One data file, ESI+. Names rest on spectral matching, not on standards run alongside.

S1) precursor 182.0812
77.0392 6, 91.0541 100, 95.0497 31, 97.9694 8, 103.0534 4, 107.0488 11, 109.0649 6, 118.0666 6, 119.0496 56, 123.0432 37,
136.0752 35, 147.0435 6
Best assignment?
Neutral formula C9H11NO3 ([M+H]+); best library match Tyrosine, SMILES NC(Cc1ccc(O)cc1)C(=O)O. Eluted at 0.4 min.
Peaks: 77.0392 = C6H5+ phenyl; 91.0541 = C7H7+ benzyl/tropylium; 95.0497 = C6H7O+ (*c1ccc(O)cc1); 107.0488 = C7H7O+ hydroxybenzyl; 119.0496 = C8H7O+ loss of CH5NO2; 123.0432 = C7H7O2+ loss of C2H5NO; 136.0752 = C8H10NO+ tyrosine immonium

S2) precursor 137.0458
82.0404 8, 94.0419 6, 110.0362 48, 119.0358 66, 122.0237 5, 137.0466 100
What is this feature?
C5H5N4O+; most likely C5H4N4O as [M+H]+. No structure assigned. (p = 0.98). Eluted at 0.4 min.
Possible structures for C5H4N4O [M+H]+ (probability): Hypoxanthine, Oc1ncnc2nc[nH]c12 (0.32); Allopurinol, Oc1ncnc2n[nH]cc12 (0.09); 3-hydroxyimidazo[4,5-b]pyrazine, On1cnc2nccnc21 (0.04); none of these (0.55)
Peaks: 82.0404 = C3H4N3+ loss of C2HNO; 119.0358 = C5H3N4+ loss of H2O; 137.0466 = C5H5N4O+ precursor

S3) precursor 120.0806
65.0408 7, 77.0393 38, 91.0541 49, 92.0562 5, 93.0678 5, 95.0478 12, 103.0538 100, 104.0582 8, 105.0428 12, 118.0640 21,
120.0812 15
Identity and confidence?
Composition C8H10N+; not identified further. (p = 1.00). Eluted at 0.6 min.
Peaks: 77.0393 = C6H5+ loss of C2H5N; 91.0541 = C7H7+ loss of CH3N; 103.0538 = C8H7+ loss of NH3; 120.0812 = C8H10N+ precursor

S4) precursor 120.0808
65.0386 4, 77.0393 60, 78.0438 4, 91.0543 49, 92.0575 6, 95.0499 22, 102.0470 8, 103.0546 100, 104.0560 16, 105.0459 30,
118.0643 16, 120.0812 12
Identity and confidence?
Composition C8H10N+; not identified further. (p = 1.00). Eluted at 0.6 min.
Peaks: 65.0386 = C5H5+ loss of C3H5N; 77.0393 = C6H5+ loss of C2H5N; 91.0543 = C7H7+ loss of CH3N; 103.0546 = C8H7+ loss of NH3; 120.0812 = C8H10N+ precursor

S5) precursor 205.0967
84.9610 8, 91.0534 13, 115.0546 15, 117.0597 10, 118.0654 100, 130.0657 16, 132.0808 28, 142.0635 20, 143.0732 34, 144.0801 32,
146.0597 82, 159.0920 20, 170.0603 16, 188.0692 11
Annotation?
[M+H]+ of Tryptophan (C11H12N2O2); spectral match. c1ccc2[nH]cc(CC(N)C(=O)O)c2c1. Eluted at 1.2 min.
Peaks: 91.0534 = C7H7+; 115.0546 = C9H7+ loss of C2H6N2O2; 118.0654 = C8H8N+ (*c1c[nH]c2ccccc12); 130.0657 = C9H8N+ indolylmethyl (quinolinium); 132.0808 = C9H10N+ (*Cc1c[nH]c2ccccc12); 143.0732 = C10H9N+•; 144.0801 = C10H10N+ loss of CH3NO2; 146.0597 = C9H8NO+ loss of C2H5NO; 159.0920 = C10H11N2+ tryptophan immonium; 170.0603 = C11H8NO+ loss of H2O + NH3

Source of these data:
Species: Acinonyx jubatus
MS platform: maXis
Study design: Fecal metabolomics of captive cheetahs, some with cheetah liver necrosis syndrome, during a diet change, plus diet and environmental samples.
Material: feces
Health: healthy
Time: day 9 of diet change
Data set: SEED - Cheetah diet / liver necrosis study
